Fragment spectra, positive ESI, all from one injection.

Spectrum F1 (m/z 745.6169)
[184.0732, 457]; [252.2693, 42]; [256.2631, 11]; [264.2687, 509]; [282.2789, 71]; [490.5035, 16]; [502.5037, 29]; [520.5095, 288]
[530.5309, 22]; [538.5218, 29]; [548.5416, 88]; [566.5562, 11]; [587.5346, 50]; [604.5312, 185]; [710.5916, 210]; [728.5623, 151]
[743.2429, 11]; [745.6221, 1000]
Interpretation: Level 3: SM 37:1;O2 | C42H85N2O6P | [M+H]+. It comes off at 6.8 min.
Peaks:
  184.0732 C5H15NO4P+
  252.2693 C17H34N+
  264.2687 C18H34N+
  282.2789 C18H36NO+
  520.5095 C34H66NO2+
  530.5309 C36H68NO+
  538.5218 C34H68NO3+
  548.5416 C36H70NO2+
  745.6221 precursor

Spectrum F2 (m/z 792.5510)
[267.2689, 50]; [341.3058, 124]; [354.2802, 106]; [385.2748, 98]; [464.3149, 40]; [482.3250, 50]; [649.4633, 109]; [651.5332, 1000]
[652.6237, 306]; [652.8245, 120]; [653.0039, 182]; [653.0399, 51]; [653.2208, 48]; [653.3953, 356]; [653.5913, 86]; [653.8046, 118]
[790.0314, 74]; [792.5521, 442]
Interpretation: Fragments are those of a phosphatidylethanolamine. Mass fits PE 40:6, C45H78NO8P, as [M+H]+. It comes off at 6.8 min.
Peaks:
  267.2689 C18H35O+
  341.3058 C21H41O3+
  354.2802 C24H36NO+
  385.2748 C25H37O3+
  649.4633 C38H66O6P+
  653.5913 C44H77O3+
  792.5521 precursor

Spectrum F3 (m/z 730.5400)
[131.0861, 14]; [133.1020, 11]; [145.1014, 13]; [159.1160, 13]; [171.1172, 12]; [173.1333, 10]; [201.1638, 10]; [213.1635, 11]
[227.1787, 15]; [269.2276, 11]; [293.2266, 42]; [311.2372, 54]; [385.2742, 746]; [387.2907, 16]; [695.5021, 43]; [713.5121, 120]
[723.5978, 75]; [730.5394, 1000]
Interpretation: DG 22:6_22:6, C47H68O5, [M+NH4]+; diacylglycerol by its class-specific fragments. It comes off at 6.9 min.
Peaks:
  293.2266 C22H29+
  311.2372 C22H31O+
  385.2742 C25H37O3+
  695.5021 C47H67O4+ loss of H2O + NH3
  713.5121 C47H69O5+ loss of NH3
  730.5394 precursor

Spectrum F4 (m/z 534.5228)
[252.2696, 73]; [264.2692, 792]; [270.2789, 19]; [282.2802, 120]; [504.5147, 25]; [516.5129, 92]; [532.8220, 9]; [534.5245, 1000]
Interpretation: Composition C35H68NO2+; not identified further. (p = 1.00). It comes off at 7.0 min.
Peaks:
  252.2696 C17H34N+
  264.2692 C18H34N+
  282.2802 C18H36NO+
  516.5129 C35H66NO+ loss of H2O
  534.5245 precursor

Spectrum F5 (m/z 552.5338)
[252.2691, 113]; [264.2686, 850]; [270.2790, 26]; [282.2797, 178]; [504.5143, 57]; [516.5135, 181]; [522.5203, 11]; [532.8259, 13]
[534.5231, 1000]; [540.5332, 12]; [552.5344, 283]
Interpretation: ceramide; Cer 18:1;O2/17:0; C35H69NO3; [M+H]+. It comes off at 7.0 min.
Peaks:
  252.2691 C17H34N+
  264.2686 C18H34N+
  282.2797 C18H36NO+
  504.5143 C34H66NO+ loss of CH4O2
  516.5135 C35H66NO+ loss of 2 H2O
  534.5231 C35H68NO2+ loss of H2O
  552.5344 precursor

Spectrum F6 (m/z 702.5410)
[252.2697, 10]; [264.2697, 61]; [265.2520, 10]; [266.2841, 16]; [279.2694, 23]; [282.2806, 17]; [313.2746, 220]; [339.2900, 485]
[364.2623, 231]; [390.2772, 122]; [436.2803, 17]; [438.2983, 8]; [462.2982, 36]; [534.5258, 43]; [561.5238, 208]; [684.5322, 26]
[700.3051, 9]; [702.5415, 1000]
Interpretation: Ion C39H77NO7P+, likely [M+H]+ of C39H76NO7P; structure open. (p = 0.99). It comes off at 7.0 min.
Peaks:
  264.2697 C18H34N+
  279.2694 C19H35O+
  313.2746 C19H37O3+
  339.2900 C21H39O3+
  390.2772 C20H41NO4P+
  462.2982 C23H45NO6P+
  534.5258 C35H68NO2+
  561.5238 C37H69O3+
  684.5322 C39H75NO6P+ loss of H2O
  702.5415 precursor

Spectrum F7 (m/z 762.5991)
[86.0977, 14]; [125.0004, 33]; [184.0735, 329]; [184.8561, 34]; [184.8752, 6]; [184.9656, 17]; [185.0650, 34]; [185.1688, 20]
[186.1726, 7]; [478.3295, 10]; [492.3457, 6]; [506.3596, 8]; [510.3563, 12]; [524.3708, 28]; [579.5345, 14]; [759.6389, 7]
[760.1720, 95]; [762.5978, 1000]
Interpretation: Lipid: PC 34:0 (C42H84NO8P, [M+H]+). Only the total of carbons and double bonds is known. It comes off at 7.0 min.
Peaks:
  125.0004 C2H6O4P+
  184.0735 C5H15NO4P+
  524.3708 C26H55NO7P+
  579.5345 C37H71O4+
  762.5978 precursor

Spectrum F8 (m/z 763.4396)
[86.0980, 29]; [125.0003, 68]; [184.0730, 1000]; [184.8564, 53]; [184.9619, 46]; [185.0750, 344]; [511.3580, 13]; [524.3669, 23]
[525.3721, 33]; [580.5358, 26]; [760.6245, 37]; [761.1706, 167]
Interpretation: Unknown. It comes off at 7.1 min.

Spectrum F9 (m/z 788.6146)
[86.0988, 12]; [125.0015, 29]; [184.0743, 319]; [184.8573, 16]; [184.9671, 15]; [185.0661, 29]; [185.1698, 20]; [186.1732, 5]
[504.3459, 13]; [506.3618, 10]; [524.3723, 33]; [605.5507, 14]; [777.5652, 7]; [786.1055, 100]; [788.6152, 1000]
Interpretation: [M+H]+ of PC 36:1, C44H86NO8P (rule-based lipid annotation). It comes off at 7.1 min.
Peaks:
  184.0743 C5H15NO4P+
  524.3723 C26H55NO7P+
  605.5507 C39H73O4+
  788.6152 precursor

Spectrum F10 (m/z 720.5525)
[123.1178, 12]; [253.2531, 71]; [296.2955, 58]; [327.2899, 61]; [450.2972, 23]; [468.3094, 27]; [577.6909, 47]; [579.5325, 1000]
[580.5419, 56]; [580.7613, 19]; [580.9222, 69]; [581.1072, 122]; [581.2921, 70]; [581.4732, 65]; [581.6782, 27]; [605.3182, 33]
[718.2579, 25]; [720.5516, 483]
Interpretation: [M+H]+ of PE 34:0, C39H78NO8P (rule-based lipid annotation). It comes off at 7.2 min.
Peaks:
  253.2531 C17H33O+
  296.2955 C19H38NO+
  327.2899 C20H39O3+
  579.5325 C37H71O4+
  720.5516 precursor

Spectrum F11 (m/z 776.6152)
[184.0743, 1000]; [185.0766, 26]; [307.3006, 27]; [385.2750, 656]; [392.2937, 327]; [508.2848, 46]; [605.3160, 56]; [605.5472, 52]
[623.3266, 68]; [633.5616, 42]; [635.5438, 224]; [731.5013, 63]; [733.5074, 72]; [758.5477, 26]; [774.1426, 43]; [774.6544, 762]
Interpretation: Level 3: PC 35:0 | C43H86NO8P | [M+H]+. Sum composition; the individual chains are not resolved. It comes off at 7.3 min.
Peaks:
  184.0743 C5H15NO4P+
  385.2750 C25H37O3+
  633.5616 C37H78O5P+

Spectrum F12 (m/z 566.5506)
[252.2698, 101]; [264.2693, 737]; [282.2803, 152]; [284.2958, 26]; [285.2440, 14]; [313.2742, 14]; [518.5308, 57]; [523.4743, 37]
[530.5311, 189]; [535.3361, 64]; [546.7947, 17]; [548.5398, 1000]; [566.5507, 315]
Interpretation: Cer 18:1;O2/18:0, C36H71NO3, [M+H]+; ceramide by its class-specific fragments. It comes off at 7.3 min.
Peaks:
  252.2698 C17H34N+
  264.2693 C18H34N+
  282.2803 C18H36NO+
  518.5308 C35H68NO+ loss of CH4O2
  530.5311 C36H68NO+ loss of 2 H2O
  548.5398 C36H70NO2+ loss of H2O
  566.5507 precursor

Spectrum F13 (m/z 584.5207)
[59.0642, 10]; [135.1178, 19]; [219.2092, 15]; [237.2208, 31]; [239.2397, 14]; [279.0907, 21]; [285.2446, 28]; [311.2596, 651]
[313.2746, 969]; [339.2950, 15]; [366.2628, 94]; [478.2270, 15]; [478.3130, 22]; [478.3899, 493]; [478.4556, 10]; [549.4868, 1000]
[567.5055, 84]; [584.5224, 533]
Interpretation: [M+NH4]+ of DG 16:0_16:1, C35H66O5 (rule-based lipid annotation). Double-bond positions are not determined. It comes off at 7.5 min.
Peaks:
  311.2596 C19H35O3+
  313.2746 C19H37O3+
  549.4868 C35H65O4+ loss of H2O + NH3
  584.5224 precursor

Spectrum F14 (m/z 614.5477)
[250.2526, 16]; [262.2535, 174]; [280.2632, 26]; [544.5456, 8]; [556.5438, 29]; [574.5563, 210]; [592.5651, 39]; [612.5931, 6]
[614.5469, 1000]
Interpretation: Ion C38H73NNaO3+, likely [M+Na]+ of C38H73NO3; structure open. (p = 0.95). It comes off at 7.5 min.
Peaks:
  262.2535 C18H32N+
  614.5469 precursor

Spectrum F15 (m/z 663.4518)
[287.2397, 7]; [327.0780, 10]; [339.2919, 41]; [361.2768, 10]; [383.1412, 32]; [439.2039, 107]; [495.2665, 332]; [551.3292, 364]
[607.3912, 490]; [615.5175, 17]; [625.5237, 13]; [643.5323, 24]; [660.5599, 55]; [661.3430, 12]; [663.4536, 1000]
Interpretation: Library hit: Tris(2,4-di-tert-butylphenyl)phosphate; C42H63O4P; [M+H]+; CC(C)(C)c1ccc(OP(=O)(Oc2ccc(C(C)(C)C)cc2C(C)(C)C)Oc2ccc(C(C)(C)C)cc2C(C)(C)C)c(C(C)(C)C)c1. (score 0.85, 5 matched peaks). It comes off at 7.6 min.
Peaks:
  383.1412 C22H24O4P+
  439.2039 C26H32O4P+
  495.2665 C30H40O4P+
  551.3292 C34H48O4P+
  607.3912 C38H56O4P+ loss of C4H8
  663.4536 precursor

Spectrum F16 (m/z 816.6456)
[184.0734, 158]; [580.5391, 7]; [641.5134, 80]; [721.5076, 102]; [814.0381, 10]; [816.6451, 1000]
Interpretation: phosphatidylcholine; PC 38:1; C46H90NO8P; [M+H]+. It comes off at 7.7 min.
Peaks:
  184.0734 C5H15NO4P+
  641.5134 C34H74O8P+
  816.6451 precursor

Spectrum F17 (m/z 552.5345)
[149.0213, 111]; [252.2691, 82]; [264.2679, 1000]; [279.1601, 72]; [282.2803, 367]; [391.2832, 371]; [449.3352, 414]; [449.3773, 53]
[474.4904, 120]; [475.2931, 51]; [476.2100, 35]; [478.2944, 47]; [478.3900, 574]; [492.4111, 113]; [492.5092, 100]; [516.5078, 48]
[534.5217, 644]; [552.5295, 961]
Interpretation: Cer 18:1;O2/17:0, C35H69NO3, [M+H]+; ceramide by its class-specific fragments. It comes off at 7.8 min.
Peaks:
  252.2691 C17H34N+
  264.2679 C18H34N+
  282.2803 C18H36NO+

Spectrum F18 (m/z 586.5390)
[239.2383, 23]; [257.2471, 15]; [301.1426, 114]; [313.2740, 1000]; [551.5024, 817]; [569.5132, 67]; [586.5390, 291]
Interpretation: Fragments are those of a diacylglycerol. Mass fits DG 16:0_16:0, C35H68O5, as [M+NH4]+. It comes off at 7.8 min.
Peaks:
  313.2740 C19H37O3+
  551.5024 C35H67O4+ loss of H2O + NH3
  569.5132 C35H69O5+ loss of NH3
  586.5390 precursor

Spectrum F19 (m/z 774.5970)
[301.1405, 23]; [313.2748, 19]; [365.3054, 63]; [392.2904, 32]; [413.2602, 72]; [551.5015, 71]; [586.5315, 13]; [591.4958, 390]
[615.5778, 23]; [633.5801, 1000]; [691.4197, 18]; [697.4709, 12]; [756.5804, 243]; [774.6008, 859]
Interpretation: [M+H]+ of PE 38:1, C43H84NO8P (rule-based lipid annotation). It comes off at 7.8 min.
Peaks:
  365.3054 C23H41O3+
  551.5015 C35H67O4+
  591.4958 C37H67O5+
  633.5801 C41H77O4+
  774.6008 precursor

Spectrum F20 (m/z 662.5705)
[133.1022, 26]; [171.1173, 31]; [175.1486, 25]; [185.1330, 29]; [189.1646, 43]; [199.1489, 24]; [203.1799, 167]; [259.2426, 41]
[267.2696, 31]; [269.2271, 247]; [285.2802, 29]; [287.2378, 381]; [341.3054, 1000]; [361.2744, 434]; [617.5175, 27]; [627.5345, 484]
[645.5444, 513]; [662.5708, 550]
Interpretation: Level 3: DG 18:0_20:4 | C41H72O5 | [M+NH4]+. It comes off at 8.0 min.
Peaks:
  189.1646 C14H21+
  203.1799 C15H23+
  259.2426 C19H31+
  269.2271 C20H29+
  287.2378 C20H31O+
  341.3054 C21H41O3+
  361.2744 C23H37O3+
  627.5345 C41H71O4+ loss of H2O + NH3
  645.5444 C41H73O5+ loss of NH3
  662.5708 precursor

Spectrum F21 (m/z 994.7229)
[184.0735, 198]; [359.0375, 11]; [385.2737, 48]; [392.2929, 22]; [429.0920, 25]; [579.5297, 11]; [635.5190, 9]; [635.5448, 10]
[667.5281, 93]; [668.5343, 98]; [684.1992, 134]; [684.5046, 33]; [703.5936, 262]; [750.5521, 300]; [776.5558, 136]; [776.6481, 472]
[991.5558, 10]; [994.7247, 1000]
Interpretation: Unassigned. It comes off at 8.0 min.

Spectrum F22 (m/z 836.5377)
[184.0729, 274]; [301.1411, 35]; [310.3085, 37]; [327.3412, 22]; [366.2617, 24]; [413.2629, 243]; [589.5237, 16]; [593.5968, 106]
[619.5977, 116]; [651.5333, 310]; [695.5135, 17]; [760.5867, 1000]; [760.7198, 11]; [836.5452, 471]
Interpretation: [M+H]+ of PS 40:6, C46H78NO10P (rule-based lipid annotation). It comes off at 8.2 min.

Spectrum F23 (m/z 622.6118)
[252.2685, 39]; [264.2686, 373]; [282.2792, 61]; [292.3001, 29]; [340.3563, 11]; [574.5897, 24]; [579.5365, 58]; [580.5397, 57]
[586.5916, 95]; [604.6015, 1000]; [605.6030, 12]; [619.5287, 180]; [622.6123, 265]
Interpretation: Lipid: Cer 18:1;O2/22:0 (C40H79NO3, [M+H]+). It comes off at 8.4 min.
Peaks:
  264.2686 C18H34N+
  282.2792 C18H36NO+
  586.5916 C40H76NO+ loss of 2 H2O
  604.6015 C40H78NO2+ loss of H2O
  622.6123 precursor

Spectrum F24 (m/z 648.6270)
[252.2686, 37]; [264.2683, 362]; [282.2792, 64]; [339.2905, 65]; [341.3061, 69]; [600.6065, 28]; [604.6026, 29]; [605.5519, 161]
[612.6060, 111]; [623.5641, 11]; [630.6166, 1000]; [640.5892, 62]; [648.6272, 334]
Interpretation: ceramide; Cer 18:1;O2/24:1; C42H81NO3; [M+H]+. It comes off at 8.4 min.
Peaks:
  264.2683 C18H34N+
  282.2792 C18H36NO+
  339.2905 C21H39O3+
  341.3061 C21H41O3+
  612.6060 C42H78NO+ loss of 2 H2O
  630.6166 C42H80NO2+ loss of H2O
  648.6272 precursor

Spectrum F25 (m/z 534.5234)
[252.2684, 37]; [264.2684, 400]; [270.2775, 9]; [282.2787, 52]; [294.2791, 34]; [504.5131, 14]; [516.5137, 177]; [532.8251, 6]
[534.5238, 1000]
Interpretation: Composition C35H68NO2+; not identified further. (p = 1.00). It comes off at 8.5 min.
Peaks:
  252.2684 C17H34N+
  264.2684 C18H34N+
  282.2787 C18H36NO+
  294.2791 C19H36NO+
  516.5137 C35H66NO+ loss of H2O
  534.5238 precursor

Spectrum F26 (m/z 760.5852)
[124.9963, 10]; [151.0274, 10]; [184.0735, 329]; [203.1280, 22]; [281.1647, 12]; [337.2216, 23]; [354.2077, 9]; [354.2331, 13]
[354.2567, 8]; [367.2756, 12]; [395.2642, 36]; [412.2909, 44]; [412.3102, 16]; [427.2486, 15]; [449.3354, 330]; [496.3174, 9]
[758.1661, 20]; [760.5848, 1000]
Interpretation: Lipid: PC 34:1 (C42H82NO8P, [M+H]+). It comes off at 8.6 min.
Peaks:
  184.0735 C5H15NO4P+
  203.1280 C10H19O4+
  427.2486 C19H40O8P+
  760.5848 precursor

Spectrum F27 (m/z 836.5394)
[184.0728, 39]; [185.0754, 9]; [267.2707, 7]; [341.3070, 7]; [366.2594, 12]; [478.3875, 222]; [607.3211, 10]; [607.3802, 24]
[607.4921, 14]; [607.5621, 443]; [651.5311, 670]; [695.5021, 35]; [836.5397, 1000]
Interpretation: phosphatidylserine; PS 40:6; C46H78NO10P; [M+H]+. It comes off at 8.9 min.
Peaks:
  695.5021 C40H72O7P+
  836.5397 precursor

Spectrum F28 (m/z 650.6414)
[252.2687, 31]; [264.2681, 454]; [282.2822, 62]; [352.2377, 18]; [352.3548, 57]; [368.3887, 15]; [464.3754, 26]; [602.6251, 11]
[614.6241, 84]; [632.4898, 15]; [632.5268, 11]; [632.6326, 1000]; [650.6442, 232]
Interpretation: Lipid: Cer 18:1;O2/24:0 (C42H83NO3, [M+H]+). It comes off at 8.9 min.
Peaks:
  264.2681 C18H34N+
  614.6241 C42H80NO+ loss of 2 H2O
  632.6326 C42H82NO2+ loss of H2O
  650.6442 precursor

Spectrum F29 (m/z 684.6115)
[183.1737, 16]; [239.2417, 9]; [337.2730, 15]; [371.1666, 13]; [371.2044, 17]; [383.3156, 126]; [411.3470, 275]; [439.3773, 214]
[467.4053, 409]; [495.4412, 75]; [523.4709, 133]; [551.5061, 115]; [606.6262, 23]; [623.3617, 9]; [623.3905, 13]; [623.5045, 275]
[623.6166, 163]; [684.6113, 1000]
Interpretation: triacylglycerol; TG 38:0; C41H78O6; [M+NH4]+. Only the total of carbons and double bonds is known. It comes off at 9.1 min.
Peaks:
  383.3156 C23H43O4+
  411.3470 C25H47O4+
  439.3773 C27H51O4+
  495.4412 C31H59O4+
  523.4709 C33H63O4+
  551.5061 C35H67O4+
  684.6113 precursor

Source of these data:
Run type: pooled QC
Method: QTOF positive mode
Project: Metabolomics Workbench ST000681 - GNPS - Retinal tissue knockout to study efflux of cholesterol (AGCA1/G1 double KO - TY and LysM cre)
